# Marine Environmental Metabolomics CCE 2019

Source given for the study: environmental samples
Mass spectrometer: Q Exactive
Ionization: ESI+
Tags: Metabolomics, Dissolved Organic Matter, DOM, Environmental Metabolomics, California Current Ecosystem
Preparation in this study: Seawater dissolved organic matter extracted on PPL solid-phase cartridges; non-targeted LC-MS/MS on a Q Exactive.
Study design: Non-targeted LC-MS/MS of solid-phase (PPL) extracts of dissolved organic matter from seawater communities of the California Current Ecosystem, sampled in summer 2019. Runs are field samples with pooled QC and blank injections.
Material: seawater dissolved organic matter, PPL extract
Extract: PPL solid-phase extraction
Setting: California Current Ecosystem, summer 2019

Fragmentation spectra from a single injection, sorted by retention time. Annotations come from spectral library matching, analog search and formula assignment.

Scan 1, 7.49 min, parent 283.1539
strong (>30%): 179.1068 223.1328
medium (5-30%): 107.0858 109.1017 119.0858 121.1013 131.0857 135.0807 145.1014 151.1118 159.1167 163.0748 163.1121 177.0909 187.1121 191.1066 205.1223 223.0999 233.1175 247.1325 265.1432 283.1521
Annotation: Ion C15H23O5+, likely [M+H]+ of C15H22O5; structure open. Estimated probability 0.94.
Annotated peaks: 283.1521 C15H23O5+ precursor; 265.1432 C15H21O4+ (loss of H2O); 247.1325 C15H19O3+ (loss of 2 H2O); 233.1175 C14H17O3+ (loss of CH6O2); 223.1328 C13H19O3+ (loss of C2H4O2); 205.1223 C13H17O2+ (loss of C2H6O3); 191.1066 C12H15O2+ (loss of C3H8O3); 187.1121 C13H15O+ (loss of C2H8O4); 179.1068 C11H15O2+; 177.0909 C11H13O2+; 163.1121 C11H15O+; 163.0748 C10H11O2+; 159.1167 C12H15+; 151.1118 C10H15O+; 135.0807 C9H11O+; 131.0857 C10H11+; 121.1013 C9H13+; 119.0858 C9H11+; 109.1017 C8H13+; 107.0858 C8H11+

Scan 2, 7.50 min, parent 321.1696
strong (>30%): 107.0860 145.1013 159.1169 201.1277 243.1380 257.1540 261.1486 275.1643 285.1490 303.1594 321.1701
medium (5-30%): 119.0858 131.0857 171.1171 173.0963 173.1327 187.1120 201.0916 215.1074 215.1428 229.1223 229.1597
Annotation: Ion C18H25O5+, likely [M+H]+ of C18H24O5; structure open. Estimated probability 0.88.
Annotated peaks: 321.1701 C18H25O5+ precursor; 303.1594 C18H23O4+ (loss of H2O); 285.1490 C18H21O3+ (loss of 2 H2O); 275.1643 C17H23O3+ (loss of CH2O2); 261.1486 C16H21O3+ (loss of C2H4O2); 257.1540 C17H21O2+ (loss of CH2O2 + H2O); 243.1380 C16H19O2+ (loss of C2H6O3); 229.1597 C16H21O+ (loss of C2H4O4); 229.1223 C15H17O2+ (loss of C3H8O3); 215.1428 C15H19O+; 215.1074 C14H15O2+; 201.1277 C14H17O+; 201.0916 C13H13O2+; 187.1120 C13H15O+; 173.1327 C13H17+; 173.0963 C12H13O+; 171.1171 C13H15+; 159.1169 C12H15+; 131.0857 C10H11+; 119.0858 C9H11+; 107.0860 C8H11+

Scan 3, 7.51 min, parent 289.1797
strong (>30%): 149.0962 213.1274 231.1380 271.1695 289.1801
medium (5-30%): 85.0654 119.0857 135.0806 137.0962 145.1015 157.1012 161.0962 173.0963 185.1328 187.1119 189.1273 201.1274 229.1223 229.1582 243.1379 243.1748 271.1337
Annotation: Ion formula C18H25O3+; adduct and structure open. Estimated probability 1.00.
Annotated peaks: 289.1801 C18H25O3+ precursor; 271.1695 C18H23O2+ (loss of H2O); 243.1748 C17H23O+ (loss of CH2O2); 243.1379 C16H19O2+ (loss of C2H6O); 231.1380 C15H19O2+ (loss of C3H6O); 229.1582 C16H21O+ (loss of C2H4O2); 229.1223 C15H17O2+ (loss of C3H8O); 213.1274 C15H17O+ (loss of C3H8O2); 201.1274 C14H17O+ (loss of C4H8O2); 189.1273 C13H17O+; 187.1119 C13H15O+; 185.1328 C14H17+; 173.0963 C12H13O+; 161.0962 C11H13O+; 149.0962 C10H13O+; 137.0962 C9H13O+; 135.0806 C9H11O+; 119.0857 C9H11+; 85.0654 C5H9O+

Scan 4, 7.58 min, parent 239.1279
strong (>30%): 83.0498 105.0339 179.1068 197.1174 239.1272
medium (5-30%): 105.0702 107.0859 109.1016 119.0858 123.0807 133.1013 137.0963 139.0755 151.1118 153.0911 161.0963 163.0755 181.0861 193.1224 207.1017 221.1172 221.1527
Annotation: Ion C13H19O4+, likely [M+H]+ of C13H18O4; structure open. Estimated probability 0.97.
Annotated peaks: 239.1272 C13H19O4+ precursor; 221.1172 C13H17O3+ (loss of H2O); 207.1017 C12H15O3+ (loss of CH4O); 197.1174 C11H17O3+ (loss of C2H2O); 193.1224 C12H17O2+ (loss of CH2O2); 181.0861 C10H13O3+ (loss of C3H6O); 179.1068 C11H15O2+ (loss of C2H4O2); 163.0755 C10H11O2+ (loss of C3H8O2); 161.0963 C11H13O+ (loss of C2H6O3); 153.0911 C9H13O2+ (loss of C4H6O2); 151.1118 C10H15O+ (loss of C3H4O3); 139.0755 C8H11O2+; 137.0963 C9H13O+; 123.0807 C8H11O+; 119.0858 C9H11+; 109.1016 C8H13+; 107.0859 C8H11+; 105.0702 C8H9+; 105.0339 C7H5O+; 83.0498 C5H7O+

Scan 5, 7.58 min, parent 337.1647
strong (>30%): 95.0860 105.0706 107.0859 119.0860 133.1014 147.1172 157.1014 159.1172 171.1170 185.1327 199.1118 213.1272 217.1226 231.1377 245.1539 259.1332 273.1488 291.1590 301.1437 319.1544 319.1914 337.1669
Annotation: Ion formula C18H25O6+; adduct and structure open. Estimated probability 1.00.
Annotated peaks: 337.1669 C18H25O6+ precursor; 319.1544 C18H23O5+ (loss of H2O); 301.1437 C18H21O4+ (loss of 2 H2O); 291.1590 C17H23O4+ (loss of CH2O2); 273.1488 C17H21O3+ (loss of CH2O2 + H2O); 259.1332 C16H19O3+ (loss of C2H6O3); 245.1539 C16H21O2+ (loss of C2H4O4); 231.1377 C15H19O2+; 217.1226 C14H17O2+; 213.1272 C15H17O+; 199.1118 C14H15O+; 185.1327 C14H17+; 171.1170 C13H15+; 159.1172 C12H15+; 147.1172 C11H15+; 119.0860 C9H11+; 107.0859 C8H11+; 105.0706 C8H9+; 95.0860 C7H11+

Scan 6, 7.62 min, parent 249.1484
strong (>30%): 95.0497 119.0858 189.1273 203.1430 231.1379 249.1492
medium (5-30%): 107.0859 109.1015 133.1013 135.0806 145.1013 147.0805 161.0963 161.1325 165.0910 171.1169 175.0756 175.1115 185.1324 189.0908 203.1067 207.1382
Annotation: Ion formula C15H21O3+; adduct and structure open. Likely class: Prenol lipids. Estimated probability 1.00.
Annotated peaks: 249.1492 C15H21O3+ precursor; 231.1379 C15H19O2+ (loss of H2O); 207.1382 C13H19O2+ (loss of C2H2O); 203.1430 C14H19O+ (loss of CH2O2); 203.1067 C13H15O2+ (loss of C2H6O); 189.1273 C13H17O+ (loss of C2H4O2); 189.0908 C12H13O2+ (loss of C3H8O); 185.1324 C14H17+ (loss of CH2O2 + H2O); 175.1115 C12H15O+ (loss of C3H6O2); 175.0756 C11H11O2+ (loss of C4H10O); 171.1169 C13H15+ (loss of C2H6O3); 165.0910 C10H13O2+ (loss of C5H8O); 161.1325 C12H17+ (loss of C3H4O3); 161.0963 C11H13O+ (loss of C4H8O2); 147.0805 C10H11O+; 135.0806 C9H11O+; 119.0858 C9H11+; 109.1015 C8H13+; 107.0859 C8H11+; 95.0497 C6H7O+

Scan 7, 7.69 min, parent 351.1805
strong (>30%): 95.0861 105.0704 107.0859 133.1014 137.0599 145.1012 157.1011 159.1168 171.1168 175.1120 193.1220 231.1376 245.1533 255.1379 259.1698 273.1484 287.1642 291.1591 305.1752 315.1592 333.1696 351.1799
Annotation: Ion formula C19H27O6+; adduct and structure open. Estimated probability 1.00.
Annotated peaks: 351.1799 C19H27O6+ precursor; 333.1696 C19H25O5+ (loss of H2O); 315.1592 C19H23O4+ (loss of 2 H2O); 305.1752 C18H25O4+ (loss of CH2O2); 291.1591 C17H23O4+ (loss of C2H4O2); 287.1642 C18H23O3+ (loss of CH2O2 + H2O); 273.1484 C17H21O3+ (loss of C2H6O3); 259.1698 C17H23O2+ (loss of C2H4O4); 255.1379 C17H19O2+ (loss of C2H8O4); 245.1533 C16H21O2+; 231.1376 C15H19O2+; 193.1220 C12H17O2+; 175.1120 C12H15O+; 171.1168 C13H15+; 159.1168 C12H15+; 137.0599 C8H9O2+; 107.0859 C8H11+; 105.0704 C8H9+; 95.0861 C7H11+

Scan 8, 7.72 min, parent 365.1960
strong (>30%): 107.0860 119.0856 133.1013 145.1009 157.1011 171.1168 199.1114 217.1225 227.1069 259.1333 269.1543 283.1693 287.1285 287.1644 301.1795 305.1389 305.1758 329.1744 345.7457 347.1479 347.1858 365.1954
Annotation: Ion C20H29O6+, likely [M+H]+ of C20H28O6; structure open. Estimated probability 0.91.
Annotated peaks: 365.1954 C20H29O6+ precursor; 347.1858 C20H27O5+ (loss of H2O); 329.1744 C20H25O4+ (loss of 2 H2O); 305.1758 C18H25O4+ (loss of C2H4O2); 305.1389 C17H21O5+ (loss of C3H8O); 301.1795 C19H25O3+ (loss of CH2O2 + H2O); 287.1644 C18H23O3+ (loss of C2H6O3); 287.1285 C17H19O4+ (loss of C3H10O2); 283.1693 C19H23O2+ (loss of CH6O4); 269.1543 C18H21O2+ (loss of C2H8O4); 259.1333 C16H19O3+; 217.1225 C14H17O2+; 199.1114 C14H15O+; 171.1168 C13H15+; 119.0856 C9H11+; 107.0860 C8H11+

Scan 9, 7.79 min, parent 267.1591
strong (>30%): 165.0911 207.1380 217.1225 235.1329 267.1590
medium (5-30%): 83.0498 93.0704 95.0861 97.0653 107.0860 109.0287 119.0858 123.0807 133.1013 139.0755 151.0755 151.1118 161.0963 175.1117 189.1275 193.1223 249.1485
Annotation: Ion formula C15H23O4+; adduct and structure open. Estimated probability 1.00.
Annotated peaks: 267.1590 C15H23O4+ precursor; 249.1485 C15H21O3+ (loss of H2O); 235.1329 C14H19O3+ (loss of CH4O); 217.1225 C14H17O2+ (loss of CH6O2); 207.1380 C13H19O2+ (loss of C2H4O2); 193.1223 C12H17O2+ (loss of C3H6O2); 189.1275 C13H17O+ (loss of C2H6O3); 175.1117 C12H15O+ (loss of C3H8O3); 165.0911 C10H13O2+; 161.0963 C11H13O+; 151.1118 C10H15O+; 151.0755 C9H11O2+; 139.0755 C8H11O2+; 123.0807 C8H11O+; 119.0858 C9H11+; 109.0287 C6H5O2+; 107.0860 C8H11+; 97.0653 C6H9O+; 95.0861 C7H11+; 93.0704 C7H9+; 83.0498 C5H7O+

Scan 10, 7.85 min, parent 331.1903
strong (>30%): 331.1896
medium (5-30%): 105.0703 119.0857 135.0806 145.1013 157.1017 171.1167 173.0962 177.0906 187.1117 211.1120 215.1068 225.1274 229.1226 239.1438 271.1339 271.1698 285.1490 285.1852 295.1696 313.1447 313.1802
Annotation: Ion formula C20H27O4+; adduct and structure open. Estimated probability 1.00.
Annotated peaks: 331.1896 C20H27O4+ precursor; 313.1802 C20H25O3+ (loss of H2O); 295.1696 C20H23O2+ (loss of 2 H2O); 285.1852 C19H25O2+ (loss of CH2O2); 285.1490 C18H21O3+ (loss of C2H6O); 271.1698 C18H23O2+ (loss of C2H4O2); 271.1339 C17H19O3+ (loss of C3H8O); 239.1438 C17H19O+ (loss of C3H8O3); 229.1226 C15H17O2+; 225.1274 C16H17O+; 215.1068 C14H15O2+; 211.1120 C15H15O+; 187.1117 C13H15O+; 177.0906 C11H13O2+; 173.0962 C12H13O+; 171.1167 C13H15+; 135.0806 C9H11O+; 119.0857 C9H11+; 105.0703 C8H9+

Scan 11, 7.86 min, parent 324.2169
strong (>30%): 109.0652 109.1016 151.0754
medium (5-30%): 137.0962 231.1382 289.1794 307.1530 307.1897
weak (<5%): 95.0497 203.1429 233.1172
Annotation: Ion formula C18H30NO4+; adduct and structure open. Estimated probability 1.00.
Annotated peaks: 289.1794 C18H25O3+ (loss of H2O + NH3); 231.1382 C15H19O2+ (loss of C3H11NO2); 203.1429 C14H19O+; 151.0754 C9H11O2+; 137.0962 C9H13O+; 109.1016 C8H13+; 109.0652 C7H9O+; 95.0497 C6H7O+

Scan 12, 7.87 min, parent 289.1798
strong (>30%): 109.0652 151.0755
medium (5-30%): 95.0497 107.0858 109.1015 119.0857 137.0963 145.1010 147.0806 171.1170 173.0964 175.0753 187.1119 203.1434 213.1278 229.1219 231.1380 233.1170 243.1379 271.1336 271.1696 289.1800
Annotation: Ion formula C18H25O3+; adduct and structure open. Estimated probability 1.00.
Annotated peaks: 289.1800 C18H25O3+ precursor; 271.1696 C18H23O2+ (loss of H2O); 243.1379 C16H19O2+ (loss of C2H6O); 233.1170 C14H17O3+ (loss of C4H8); 231.1380 C15H19O2+ (loss of C3H6O); 229.1219 C15H17O2+ (loss of C3H8O); 213.1278 C15H17O+ (loss of C3H8O2); 203.1434 C14H19O+ (loss of C4H6O2); 187.1119 C13H15O+; 175.0753 C11H11O2+; 173.0964 C12H13O+; 171.1170 C13H15+; 151.0755 C9H11O2+; 147.0806 C10H11O+; 137.0963 C9H13O+; 119.0857 C9H11+; 109.1015 C8H13+; 109.0652 C7H9O+; 107.0858 C8H11+; 95.0497 C6H7O+

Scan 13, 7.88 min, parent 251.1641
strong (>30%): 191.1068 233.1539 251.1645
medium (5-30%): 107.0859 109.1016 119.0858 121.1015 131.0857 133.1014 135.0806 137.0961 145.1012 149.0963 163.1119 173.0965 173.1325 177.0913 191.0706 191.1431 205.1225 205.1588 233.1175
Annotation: Ion C15H23O3+, likely [M+H]+ of C15H22O3; structure open. Estimated probability 0.83.
Annotated peaks: 251.1645 C15H23O3+ precursor; 233.1539 C15H21O2+ (loss of H2O); 205.1588 C14H21O+ (loss of CH2O2); 205.1225 C13H17O2+ (loss of C2H6O); 191.1431 C13H19O+ (loss of C2H4O2); 191.1068 C12H15O2+ (loss of C3H8O); 177.0913 C11H13O2+ (loss of C4H10O); 173.1325 C13H17+ (loss of C2H6O3); 173.0965 C12H13O+ (loss of C3H10O2); 163.1119 C11H15O+ (loss of C4H8O2); 149.0963 C10H13O+; 137.0961 C9H13O+; 135.0806 C9H11O+; 131.0857 C10H11+; 121.1015 C9H13+; 119.0858 C9H11+; 109.1016 C8H13+; 107.0859 C8H11+

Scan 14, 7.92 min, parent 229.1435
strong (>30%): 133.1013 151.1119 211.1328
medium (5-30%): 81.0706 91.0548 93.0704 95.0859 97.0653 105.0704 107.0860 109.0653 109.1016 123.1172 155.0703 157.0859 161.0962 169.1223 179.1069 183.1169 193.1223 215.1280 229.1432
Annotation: Ion C12H21O4+, likely [M+H]+ of C12H20O4; structure open. Estimated probability 0.99.
Annotated peaks: 229.1432 C12H21O4+ precursor; 215.1280 C11H19O4+ (loss of CH2); 211.1328 C12H19O3+ (loss of H2O); 193.1223 C12H17O2+ (loss of 2 H2O); 179.1069 C11H15O2+ (loss of CH6O2); 169.1223 C10H17O2+ (loss of C2H4O2); 161.0962 C11H13O+ (loss of CH8O3); 155.0703 C8H11O3+ (loss of C4H10O); 151.1119 C10H15O+ (loss of C2H6O3); 123.1172 C9H15+; 109.1016 C8H13+; 109.0653 C7H9O+; 107.0860 C8H11+; 105.0704 C8H9+; 97.0653 C6H9O+; 95.0859 C7H11+; 93.0704 C7H9+; 91.0548 C7H7+; 81.0706 C6H9+

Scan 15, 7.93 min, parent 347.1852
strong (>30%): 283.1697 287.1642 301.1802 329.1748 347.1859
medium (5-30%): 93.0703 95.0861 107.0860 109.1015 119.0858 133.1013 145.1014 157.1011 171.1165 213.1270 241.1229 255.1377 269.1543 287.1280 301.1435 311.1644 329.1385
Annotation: Ion formula C20H27O5+; adduct and structure open. Estimated probability 1.00.
Annotated peaks: 347.1859 C20H27O5+ precursor; 329.1748 C20H25O4+ (loss of H2O); 311.1644 C20H23O3+ (loss of 2 H2O); 301.1802 C19H25O3+ (loss of CH2O2); 301.1435 C18H21O4+ (loss of C2H6O); 287.1642 C18H23O3+ (loss of C2H4O2); 287.1280 C17H19O4+ (loss of C3H8O); 283.1697 C19H23O2+ (loss of CH2O2 + H2O); 269.1543 C18H21O2+ (loss of C2H6O3); 255.1377 C17H19O2+ (loss of C3H8O3); 241.1229 C16H17O2+; 213.1270 C15H17O+; 171.1165 C13H15+; 119.0858 C9H11+; 109.1015 C8H13+; 107.0860 C8H11+; 95.0861 C7H11+; 93.0703 C7H9+

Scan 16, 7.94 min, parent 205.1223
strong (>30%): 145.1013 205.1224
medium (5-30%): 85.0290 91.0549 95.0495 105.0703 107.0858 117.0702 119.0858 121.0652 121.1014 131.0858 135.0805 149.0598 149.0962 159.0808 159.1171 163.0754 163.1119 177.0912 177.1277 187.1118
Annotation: Ion formula C13H17O2+; adduct and structure open. Estimated probability 0.99.
Annotated peaks: 205.1224 C13H17O2+ precursor; 187.1118 C13H15O+ (loss of H2O); 177.1277 C12H17O+ (loss of CO); 177.0912 C11H13O2+ (loss of C2H4); 163.1119 C11H15O+ (loss of C2H2O); 163.0754 C10H11O2+ (loss of C3H6); 159.1171 C12H15+ (loss of CH2O2); 159.0808 C11H11O+ (loss of C2H6O); 149.0962 C10H13O+ (loss of C3H4O); 149.0598 C9H9O2+ (loss of C4H8); 135.0805 C9H11O+ (loss of C4H6O); 131.0858 C10H11+ (loss of C3H6O2); 121.1014 C9H13+ (loss of C4H4O2); 121.0652 C8H9O+ (loss of C5H8O); 119.0858 C9H11+ (loss of C4H6O2); 117.0702 C9H9+ (loss of C4H8O2); 107.0858 C8H11+ (loss of C5H6O2); 105.0703 C8H9+; 95.0495 C6H7O+; 91.0549 C7H7+; 85.0290 C4H5O2+

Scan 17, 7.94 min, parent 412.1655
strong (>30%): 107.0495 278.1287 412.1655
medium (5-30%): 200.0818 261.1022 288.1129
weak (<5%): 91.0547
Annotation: Neutral formula C25H21N3O3 ([M+H]+); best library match Coelenteramide, SMILES O=C(Cc1ccc(O)cc1)Nc1ncc(-c2ccc(O)cc2)nc1Cc1ccccc1. (Benzene and substituted derivatives).
Annotated peaks: 412.1655 C25H22N3O3+ precursor; 288.1129 C18H14N3O+; 278.1287 C17H16N3O+; 261.1022 C17H13N2O+; 200.0818 C11H10N3O+; 107.0495 C7H7O+ hydroxybenzyl; 91.0547 C7H7+ benzyl/tropylium

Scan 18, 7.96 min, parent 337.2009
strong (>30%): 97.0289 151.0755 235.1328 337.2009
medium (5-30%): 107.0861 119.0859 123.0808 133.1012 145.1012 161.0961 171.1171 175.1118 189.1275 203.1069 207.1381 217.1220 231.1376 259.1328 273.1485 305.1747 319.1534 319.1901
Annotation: Ion formula C19H29O5+; adduct and structure open. Estimated probability 0.99.
Annotated peaks: 337.2009 C19H29O5+ precursor; 319.1901 C19H27O4+ (loss of H2O); 305.1747 C18H25O4+ (loss of CH4O); 273.1485 C17H21O3+ (loss of C2H8O2); 259.1328 C16H19O3+ (loss of C3H10O2); 235.1328 C14H19O3+; 231.1376 C15H19O2+; 217.1220 C14H17O2+; 207.1381 C13H19O2+; 203.1069 C13H15O2+; 189.1275 C13H17O+; 175.1118 C12H15O+; 171.1171 C13H15+; 161.0961 C11H13O+; 151.0755 C9H11O2+; 123.0808 C8H11O+; 119.0859 C9H11+; 107.0861 C8H11+; 97.0289 C5H5O2+

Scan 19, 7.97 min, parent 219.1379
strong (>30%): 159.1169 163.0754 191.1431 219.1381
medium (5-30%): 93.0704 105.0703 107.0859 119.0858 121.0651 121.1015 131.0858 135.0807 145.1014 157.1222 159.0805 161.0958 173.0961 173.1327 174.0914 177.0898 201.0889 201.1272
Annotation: Ion C14H19O2+, likely [M+H]+ of C14H18O2; structure open. Estimated probability 0.80.
Annotated peaks: 219.1381 C14H19O2+ precursor; 201.1272 C14H17O+ (loss of H2O); 191.1431 C13H19O+ (loss of CO); 173.1327 C13H17+ (loss of CH2O2); 173.0961 C12H13O+ (loss of C2H6O); 163.0754 C10H11O2+ (loss of C4H8); 161.0958 C11H13O+ (loss of C3H6O); 159.1169 C12H15+ (loss of C2H4O2); 159.0805 C11H11O+ (loss of C3H8O); 135.0807 C9H11O+ (loss of C5H8O); 131.0858 C10H11+ (loss of C4H8O2); 121.1015 C9H13+ (loss of C5H6O2); 121.0651 C8H9O+ (loss of C6H10O); 119.0858 C9H11+; 107.0859 C8H11+; 105.0703 C8H9+; 93.0704 C7H9+

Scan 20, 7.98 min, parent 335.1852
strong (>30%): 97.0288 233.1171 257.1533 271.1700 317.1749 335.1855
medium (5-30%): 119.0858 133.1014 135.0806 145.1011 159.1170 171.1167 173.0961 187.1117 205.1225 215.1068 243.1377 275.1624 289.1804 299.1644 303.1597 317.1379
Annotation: Ion formula C19H27O5+; adduct and structure open. Estimated probability 1.00.
Annotated peaks: 335.1855 C19H27O5+ precursor; 317.1749 C19H25O4+ (loss of H2O); 303.1597 C18H23O4+ (loss of CH4O); 299.1644 C19H23O3+ (loss of 2 H2O); 289.1804 C18H25O3+ (loss of CH2O2); 271.1700 C18H23O2+ (loss of CH2O2 + H2O); 257.1533 C17H21O2+ (loss of C2H6O3); 243.1377 C16H19O2+ (loss of C3H8O3); 233.1171 C14H17O3+; 215.1068 C14H15O2+; 205.1225 C13H17O2+; 187.1117 C13H15O+; 173.0961 C12H13O+; 171.1167 C13H15+; 159.1170 C12H15+; 135.0806 C9H11O+; 119.0858 C9H11+; 97.0288 C5H5O2+
